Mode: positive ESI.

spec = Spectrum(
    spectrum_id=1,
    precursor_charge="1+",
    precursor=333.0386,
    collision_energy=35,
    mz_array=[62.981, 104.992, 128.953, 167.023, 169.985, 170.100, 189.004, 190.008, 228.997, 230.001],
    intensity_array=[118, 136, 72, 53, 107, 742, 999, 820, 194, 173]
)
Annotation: Not annotated. RT = 10.7 min

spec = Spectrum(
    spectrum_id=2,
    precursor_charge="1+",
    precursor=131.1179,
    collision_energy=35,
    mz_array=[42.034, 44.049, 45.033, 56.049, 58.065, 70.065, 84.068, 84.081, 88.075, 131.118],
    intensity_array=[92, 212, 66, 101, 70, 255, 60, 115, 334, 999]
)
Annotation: 1-Piperazineethanol, C6H14N2O, [M+H]+, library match (level 2). SMILES C1CN(CCO)CCN1. RT = 10.7 min.
Fragment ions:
- 42.034 = C2H4N+ (C4H11NO lost)
- 44.049 = C2H6N+ (C4H9NO lost)
- 45.033 = C2H5O+ (C4H10N2 lost)
- 56.049 = C3H6N+ (C3H9NO lost)
- 58.065 = C3H8N+ (C3H7NO lost)
- 70.065 = C4H8N+ (C2H7NO lost)
- 84.081 = C5H10N+ (CH5NO lost)
- 88.075 = C4H10NO+ (C2H5N lost)
- 131.118 = precursor

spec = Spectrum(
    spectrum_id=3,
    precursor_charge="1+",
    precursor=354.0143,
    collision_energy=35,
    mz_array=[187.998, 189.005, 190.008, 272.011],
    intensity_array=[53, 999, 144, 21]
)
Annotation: Unknown. RT = 10.7 min

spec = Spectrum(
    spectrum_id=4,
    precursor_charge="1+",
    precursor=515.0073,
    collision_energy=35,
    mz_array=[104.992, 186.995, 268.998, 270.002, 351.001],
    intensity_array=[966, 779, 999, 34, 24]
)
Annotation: Unassigned. RT = 10.8 min

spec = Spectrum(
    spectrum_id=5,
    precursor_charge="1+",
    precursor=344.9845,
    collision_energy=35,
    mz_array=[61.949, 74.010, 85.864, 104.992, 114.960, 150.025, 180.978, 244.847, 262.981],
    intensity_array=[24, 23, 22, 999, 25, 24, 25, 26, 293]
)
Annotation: No annotation. RT = 10.8 min

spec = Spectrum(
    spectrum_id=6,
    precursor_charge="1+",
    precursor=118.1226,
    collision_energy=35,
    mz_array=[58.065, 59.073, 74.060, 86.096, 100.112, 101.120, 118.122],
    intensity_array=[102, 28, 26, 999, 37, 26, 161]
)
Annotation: Composition C6H16NO+; not identified further. RT = 10.8 min.
Fragment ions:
- 58.065 = C3H8N+ (C3H8O lost)
- 86.096 = C5H12N+ (CH4O lost)
- 118.122 = precursor

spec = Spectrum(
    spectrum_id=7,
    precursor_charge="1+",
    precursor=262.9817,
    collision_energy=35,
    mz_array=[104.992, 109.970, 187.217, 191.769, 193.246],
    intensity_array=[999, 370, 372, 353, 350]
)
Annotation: Unknown. RT = 10.8 min

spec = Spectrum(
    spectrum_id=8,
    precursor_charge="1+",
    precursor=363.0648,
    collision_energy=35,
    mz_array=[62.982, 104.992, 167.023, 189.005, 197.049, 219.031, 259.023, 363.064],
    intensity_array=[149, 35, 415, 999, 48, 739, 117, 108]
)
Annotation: Not annotated. RT = 10.8 min

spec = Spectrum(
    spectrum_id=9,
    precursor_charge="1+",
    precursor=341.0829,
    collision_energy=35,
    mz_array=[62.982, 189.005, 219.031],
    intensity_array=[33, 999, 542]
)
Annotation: No annotation. RT = 10.8 min

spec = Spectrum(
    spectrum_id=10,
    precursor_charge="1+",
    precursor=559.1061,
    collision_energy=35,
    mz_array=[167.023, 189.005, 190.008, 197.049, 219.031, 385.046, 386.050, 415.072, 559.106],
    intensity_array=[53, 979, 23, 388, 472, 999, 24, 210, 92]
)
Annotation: Unassigned. RT = 10.9 min

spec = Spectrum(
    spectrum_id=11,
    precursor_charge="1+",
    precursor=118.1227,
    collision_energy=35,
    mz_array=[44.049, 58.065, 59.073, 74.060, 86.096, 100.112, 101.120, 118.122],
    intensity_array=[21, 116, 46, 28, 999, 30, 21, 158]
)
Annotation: Composition C6H16NO+; not identified further. RT = 10.9 min.
Fragment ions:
- 58.065 = C3H8N+ (C3H8O lost)
- 86.096 = C5H12N+ (CH4O lost)
- 118.122 = precursor

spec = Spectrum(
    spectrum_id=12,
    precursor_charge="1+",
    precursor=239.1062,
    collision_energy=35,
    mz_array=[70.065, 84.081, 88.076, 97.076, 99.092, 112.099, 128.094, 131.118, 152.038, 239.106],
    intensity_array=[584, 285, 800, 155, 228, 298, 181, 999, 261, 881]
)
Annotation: Level 2: 4-(2-Hydroxyethyl)-1-piperazineethanesulfonic acid | C8H18N2O4S | [M+H]+ | C(CS(=O)(=O)O)N1CCN(CCO)CC1 Isomers are not excluded. RT = 10.9 min.
Fragment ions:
- 70.065 = C4H8N+
- 84.081 = C5H10N+
- 88.076 = C4H10NO+
- 97.076 = C5H9N2+
- 99.092 = C5H11N2+
- 131.118 = C6H15N2O+ (piece *N1CCN(CCO)CC1)
- 152.038 = C4H10NO3S+ (C4H9NO lost)
- 239.106 = precursor

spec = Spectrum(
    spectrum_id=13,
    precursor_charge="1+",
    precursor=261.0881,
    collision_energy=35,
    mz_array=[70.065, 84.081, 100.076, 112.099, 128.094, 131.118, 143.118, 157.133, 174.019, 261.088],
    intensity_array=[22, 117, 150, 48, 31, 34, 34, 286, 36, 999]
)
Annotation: 4-(2-Hydroxyethyl)-1-piperazineethanesulfonic acid, O=S(=O)(O)CCN1CCN(CCO)CC1; C8H18N2O4S, [M+Na]+. No standard was run. RT = 10.9 min.
Structure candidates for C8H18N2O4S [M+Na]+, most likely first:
- 4-(2-Hydroxyethyl)-1-piperazineethanesulfonic acid, O=S(=O)(O)CCN1CCN(CCO)CC1 (0.97)
- none of these (0.03)
Fragment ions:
- 70.065 = C4H8N+
- 84.081 = C5H10N+
- 100.076 = C5H10NO+
- 131.118 = C6H15N2O+ (piece *N1CCN(CCO)CC1)
- 143.118 = C7H15N2O+ (piece *CN1CCN(CCO)CC1)
- 157.133 = C8H17N2O+ (piece *CCN1CCN(CCO)CC1)
- 174.019 = C4H9NNaO3S+ (C4H9NO lost)
- 261.088 = precursor

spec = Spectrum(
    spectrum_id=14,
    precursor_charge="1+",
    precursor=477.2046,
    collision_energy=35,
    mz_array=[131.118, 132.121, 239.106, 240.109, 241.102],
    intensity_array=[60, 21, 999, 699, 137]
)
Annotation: Composition C16H37N4O8S2+; not identified further. Class: Diazinanes. RT = 10.9 min.
Fragment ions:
- 131.118 = C6H15N2O+
- 240.109 = C9H22NO2S2+
- 241.102 = C7H17N2O7+

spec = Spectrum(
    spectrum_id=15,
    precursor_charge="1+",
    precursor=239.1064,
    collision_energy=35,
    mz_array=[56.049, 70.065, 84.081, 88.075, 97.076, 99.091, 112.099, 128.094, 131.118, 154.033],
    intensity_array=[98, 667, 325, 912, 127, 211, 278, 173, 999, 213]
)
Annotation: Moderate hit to 4-(2-Hydroxyethyl)-1-piperazineethanesulfonic acid, C1CN(CCO)CCN1CCS(=O)(=O)O; C8H18N2O4S as [M+H]+. The formula is firmer than the structure. RT = 10.9 min.
Fragment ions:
- 70.065 = C4H8N+
- 84.081 = C5H10N+
- 88.075 = C4H10NO+
- 97.076 = C5H9N2+
- 99.091 = C5H11N2+
- 131.118 = C6H15N2O+

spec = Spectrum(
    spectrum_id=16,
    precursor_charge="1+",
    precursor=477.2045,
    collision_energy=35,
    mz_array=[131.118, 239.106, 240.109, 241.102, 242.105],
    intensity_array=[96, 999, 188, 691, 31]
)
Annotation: Composition C16H37N4O8S2+; not identified further. Class: Diazinanes. RT = 10.9 min.
Fragment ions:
- 131.118 = C6H15N2O+
- 241.102 = C7H17N2O7+

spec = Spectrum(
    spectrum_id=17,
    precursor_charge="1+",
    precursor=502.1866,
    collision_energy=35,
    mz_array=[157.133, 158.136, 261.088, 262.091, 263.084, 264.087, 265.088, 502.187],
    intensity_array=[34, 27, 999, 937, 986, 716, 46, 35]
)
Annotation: No confident match or formula. RT = 11.0 min

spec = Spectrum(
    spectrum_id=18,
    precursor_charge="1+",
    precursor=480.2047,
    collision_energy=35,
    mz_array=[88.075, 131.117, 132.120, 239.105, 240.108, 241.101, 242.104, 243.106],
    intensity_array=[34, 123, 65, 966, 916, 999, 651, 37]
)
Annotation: No annotation. RT = 11.0 min

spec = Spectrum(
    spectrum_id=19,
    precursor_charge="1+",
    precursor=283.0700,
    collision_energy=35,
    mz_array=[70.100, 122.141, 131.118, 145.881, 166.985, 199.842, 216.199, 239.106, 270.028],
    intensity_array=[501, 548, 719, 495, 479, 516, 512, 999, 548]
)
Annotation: Unknown. RT = 11.0 min

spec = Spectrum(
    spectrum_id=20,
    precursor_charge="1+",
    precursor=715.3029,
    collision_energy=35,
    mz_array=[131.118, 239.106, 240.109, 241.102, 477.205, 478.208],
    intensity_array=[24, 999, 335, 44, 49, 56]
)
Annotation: No annotation. RT = 11.0 min

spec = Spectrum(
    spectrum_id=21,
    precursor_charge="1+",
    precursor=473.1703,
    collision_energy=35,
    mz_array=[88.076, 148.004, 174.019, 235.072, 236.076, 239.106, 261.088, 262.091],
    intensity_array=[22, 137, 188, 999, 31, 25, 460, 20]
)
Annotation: Unknown. RT = 11.0 min

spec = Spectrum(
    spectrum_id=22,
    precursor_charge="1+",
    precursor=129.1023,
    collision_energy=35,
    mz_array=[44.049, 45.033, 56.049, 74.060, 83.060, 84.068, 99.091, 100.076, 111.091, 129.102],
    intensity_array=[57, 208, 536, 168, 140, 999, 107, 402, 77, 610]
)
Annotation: Composition C6H13N2O+; not identified further. RT = 11.0 min.
Fragment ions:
- 44.049 = C2H6N+ (C4H7NO lost)
- 45.033 = C2H5O+ (C4H8N2 lost)
- 56.049 = C3H6N+ (C3H7NO lost)
- 74.060 = C3H8NO+ (C3H5N lost)
- 83.060 = C4H7N2+ (C2H6O lost)
- 99.091 = C5H11N2+ (CH2O lost)
- 100.076 = C5H10NO+ (CH3N lost)
- 111.091 = C6H11N2+ (H2O lost)
- 129.102 = precursor

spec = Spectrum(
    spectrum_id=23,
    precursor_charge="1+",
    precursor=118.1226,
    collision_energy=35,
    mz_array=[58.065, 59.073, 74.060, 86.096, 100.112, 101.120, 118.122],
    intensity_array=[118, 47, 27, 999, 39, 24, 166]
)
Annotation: Composition C6H16NO+; not identified further. RT = 11.0 min.
Fragment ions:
- 58.065 = C3H8N+ (C3H8O lost)
- 86.096 = C5H12N+ (CH4O lost)
- 118.122 = precursor

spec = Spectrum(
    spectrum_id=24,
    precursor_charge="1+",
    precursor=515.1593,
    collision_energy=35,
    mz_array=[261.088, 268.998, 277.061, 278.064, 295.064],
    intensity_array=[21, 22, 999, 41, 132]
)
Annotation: Not annotated. RT = 11.0 min

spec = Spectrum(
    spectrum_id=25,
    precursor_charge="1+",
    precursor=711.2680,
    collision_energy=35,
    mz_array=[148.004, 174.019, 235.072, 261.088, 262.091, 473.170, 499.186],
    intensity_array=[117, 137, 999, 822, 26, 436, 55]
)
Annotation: Unknown. RT = 11.0 min

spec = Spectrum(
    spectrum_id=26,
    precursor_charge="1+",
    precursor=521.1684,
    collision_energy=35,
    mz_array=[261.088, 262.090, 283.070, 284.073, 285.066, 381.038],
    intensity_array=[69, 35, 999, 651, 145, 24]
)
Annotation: No confident match or formula. RT = 11.0 min

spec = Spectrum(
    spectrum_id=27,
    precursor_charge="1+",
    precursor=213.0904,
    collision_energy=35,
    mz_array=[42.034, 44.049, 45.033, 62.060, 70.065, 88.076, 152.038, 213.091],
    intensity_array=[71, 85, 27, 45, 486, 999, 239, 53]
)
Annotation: Composition C6H17N2O4S+; not identified further. Class: Organic sulfonic acids and derivatives. RT = 11.0 min.
Fragment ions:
- 42.034 = C2H4N+
- 44.049 = C2H6N+
- 62.060 = C2H8NO+
- 70.065 = C4H8N+
- 88.076 = C4H10NO+
- 152.038 = C4H10NO3S+ (C2H7NO lost)
- 213.091 = precursor

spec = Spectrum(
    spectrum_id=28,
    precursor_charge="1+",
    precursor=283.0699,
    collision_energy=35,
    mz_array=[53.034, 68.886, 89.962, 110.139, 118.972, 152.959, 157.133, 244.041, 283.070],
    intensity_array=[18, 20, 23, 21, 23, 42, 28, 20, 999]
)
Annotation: No annotation. RT = 11.0 min

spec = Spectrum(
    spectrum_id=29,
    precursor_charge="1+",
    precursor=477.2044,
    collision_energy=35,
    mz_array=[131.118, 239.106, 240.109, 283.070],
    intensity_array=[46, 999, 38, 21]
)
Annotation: Composition C16H37N4O8S2+; not identified further. Class: Diazinanes. RT = 11.0 min.
Fragment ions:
- 131.118 = C6H15N2O+

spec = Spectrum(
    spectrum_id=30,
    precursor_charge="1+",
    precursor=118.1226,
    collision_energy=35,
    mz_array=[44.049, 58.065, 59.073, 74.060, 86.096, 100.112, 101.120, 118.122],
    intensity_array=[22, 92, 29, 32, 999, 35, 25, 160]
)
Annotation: Composition C6H16NO+; not identified further. RT = 11.1 min.
Fragment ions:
- 58.065 = C3H8N+ (C3H8O lost)
- 86.096 = C5H12N+ (CH4O lost)
- 118.122 = precursor

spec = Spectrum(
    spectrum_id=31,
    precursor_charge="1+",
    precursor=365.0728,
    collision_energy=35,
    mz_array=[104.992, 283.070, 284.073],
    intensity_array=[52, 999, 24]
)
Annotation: Unassigned. RT = 11.1 min

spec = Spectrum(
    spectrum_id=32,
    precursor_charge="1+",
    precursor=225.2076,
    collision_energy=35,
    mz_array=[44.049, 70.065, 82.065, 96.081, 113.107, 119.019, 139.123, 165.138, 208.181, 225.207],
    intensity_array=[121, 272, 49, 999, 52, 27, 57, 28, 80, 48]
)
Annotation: Ion C12H25N4+, likely [M+H]+ of C12H24N4; structure open. RT = 11.1 min.
Structure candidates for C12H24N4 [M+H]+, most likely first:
- CC1CC2NC(C)NC3NC(C)CC(N1)C23 (0.19)
- 5,12-dimethyl-1,4,8,11-tetrazacyclotetradeca-4,11-diene, CC1=NCCNCCC(C)=NCCNCC1 (0.08)
- CC1CC2NC(C)CC3NC(C)CC(N1)N32 (0.07)
- none of these (0.66)
Fragment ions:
- 44.049 = C2H6N+
- 70.065 = C4H8N+
- 82.065 = C5H8N+
- 96.081 = C6H10N+
- 113.107 = C6H13N2+
- 139.123 = C8H15N2+ (C4H10N2 lost)
- 208.181 = C12H22N3+ (NH3 lost)
- 225.207 = precursor

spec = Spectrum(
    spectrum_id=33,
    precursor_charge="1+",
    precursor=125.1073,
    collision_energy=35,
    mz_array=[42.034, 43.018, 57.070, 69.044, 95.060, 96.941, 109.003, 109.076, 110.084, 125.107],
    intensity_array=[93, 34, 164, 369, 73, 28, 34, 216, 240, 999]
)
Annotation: Composition C7H13N2+; not identified further. RT = 11.1 min.
Fragment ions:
- 42.034 = C2H4N+ (C5H9N lost)
- 57.070 = C4H9+ (C3H4N2 lost)
- 69.044 = C3H5N2+ (C4H8 lost)
- 95.060 = C5H7N2+ (C2H6 lost)
- 109.076 = C6H9N2+ (CH4 lost)
- 125.107 = precursor

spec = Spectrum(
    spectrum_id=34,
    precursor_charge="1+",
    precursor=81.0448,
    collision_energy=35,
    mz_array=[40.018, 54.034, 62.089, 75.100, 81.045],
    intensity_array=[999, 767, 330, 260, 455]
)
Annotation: Composition C4H5N2+; not identified further. RT = 11.1 min.
Fragment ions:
- 40.018 = C2H2N+ (C2H3N lost)
- 54.034 = C3H4N+ (HCN lost)
- 81.045 = precursor

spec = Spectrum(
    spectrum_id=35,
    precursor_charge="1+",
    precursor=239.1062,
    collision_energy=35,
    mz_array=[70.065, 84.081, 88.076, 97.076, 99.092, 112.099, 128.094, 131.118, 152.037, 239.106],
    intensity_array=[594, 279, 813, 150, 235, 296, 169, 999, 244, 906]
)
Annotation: Putatively 4-(2-Hydroxyethyl)-1-piperazineethanesulfonic acid (C8H18N2O4S, [M+H]+): O=S(=O)(O)CCN1CCN(CCO)CC1. Compound class: Organoheterocyclic compounds / Diazinanes. RT = 11.1 min.
Fragment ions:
- 70.065 = C4H8N+
- 84.081 = C5H10N+
- 88.076 = C4H10NO+
- 97.076 = C5H9N2+
- 99.092 = C5H11N2+
- 131.118 = C6H15N2O+ (piece *N1CCN(CCO)CC1)
- 152.037 = C4H10NO3S+ (C4H9NO lost)
- 239.106 = precursor

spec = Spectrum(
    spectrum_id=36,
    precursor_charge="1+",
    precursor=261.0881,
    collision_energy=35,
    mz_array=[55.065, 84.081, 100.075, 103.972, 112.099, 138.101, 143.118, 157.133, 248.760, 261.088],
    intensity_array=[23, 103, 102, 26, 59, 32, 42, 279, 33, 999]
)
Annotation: 4-(2-Hydroxyethyl)-1-piperazineethanesulfonic acid, O=S(=O)(O)CCN1CCN(CCO)CC1; C8H18N2O4S, [M+Na]+. No standard was run. Class: Diazinanes. RT = 11.1 min.
Structure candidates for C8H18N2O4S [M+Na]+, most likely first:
- 4-(2-Hydroxyethyl)-1-piperazineethanesulfonic acid, O=S(=O)(O)CCN1CCN(CCO)CC1 (0.94)
- none of these (0.06)
Fragment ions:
- 84.081 = C5H10N+
- 100.075 = C5H10NO+
- 143.118 = C7H15N2O+ (piece *CN1CCN(CCO)CC1)
- 157.133 = C8H17N2O+ (piece *CCN1CCN(CCO)CC1)
- 261.088 = precursor

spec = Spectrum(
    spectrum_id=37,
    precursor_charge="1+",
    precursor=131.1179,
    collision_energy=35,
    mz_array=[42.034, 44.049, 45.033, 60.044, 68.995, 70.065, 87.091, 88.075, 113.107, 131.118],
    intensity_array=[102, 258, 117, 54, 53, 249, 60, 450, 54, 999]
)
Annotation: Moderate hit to 1-Piperazineethanol, C1CNCCN1CCO; C6H14N2O as [M+H]+. The formula is firmer than the structure. May be an in-source fragment of scan 35. RT = 11.1 min.
Fragment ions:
- 42.034 = C2H4N+ (C4H11NO lost)
- 44.049 = C2H6N+ (C4H9NO lost)
- 45.033 = C2H5O+ (C4H10N2 lost)
- 70.065 = C4H8N+ (C2H7NO lost)
- 87.091 = C4H11N2+ (C2H4O lost)
- 88.075 = C4H10NO+ (C2H5N lost)
- 113.107 = C6H13N2+ (H2O lost)
- 131.118 = precursor

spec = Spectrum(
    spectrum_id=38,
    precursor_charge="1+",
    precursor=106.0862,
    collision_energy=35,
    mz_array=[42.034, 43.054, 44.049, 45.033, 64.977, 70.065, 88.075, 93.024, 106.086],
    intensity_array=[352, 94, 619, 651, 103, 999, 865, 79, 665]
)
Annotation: Level 2: Diethanolamine | C4H11NO2 | [M+H]+ | OCCNCCO. Class: Organic nitrogen compounds / Organonitrogen compounds. RT = 11.1 min.
Fragment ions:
- 42.034 = C2H4N+ (C2H8O2 lost)
- 43.054 = C3H7+ (CH5NO2 lost)
- 44.049 = C2H6N+ (C2H6O2 lost)
- 45.033 = C2H5O+ (C2H7NO lost)
- 70.065 = C4H8N+ (2 H2O lost)
- 88.075 = C4H10NO+ (H2O lost)
- 106.086 = precursor

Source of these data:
Sample origin: Homo sapiens
Instrument: Thermo Orbitrap Fusion Lumos Tribrid
Study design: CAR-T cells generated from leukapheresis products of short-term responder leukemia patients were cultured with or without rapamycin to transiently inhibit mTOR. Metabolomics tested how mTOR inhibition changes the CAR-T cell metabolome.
Run details: method: HILIC positive mode; health: leukemia, short-term responder to CD19 CAR T therapy; material: CAR-T cells; treatment: untreated control
Title: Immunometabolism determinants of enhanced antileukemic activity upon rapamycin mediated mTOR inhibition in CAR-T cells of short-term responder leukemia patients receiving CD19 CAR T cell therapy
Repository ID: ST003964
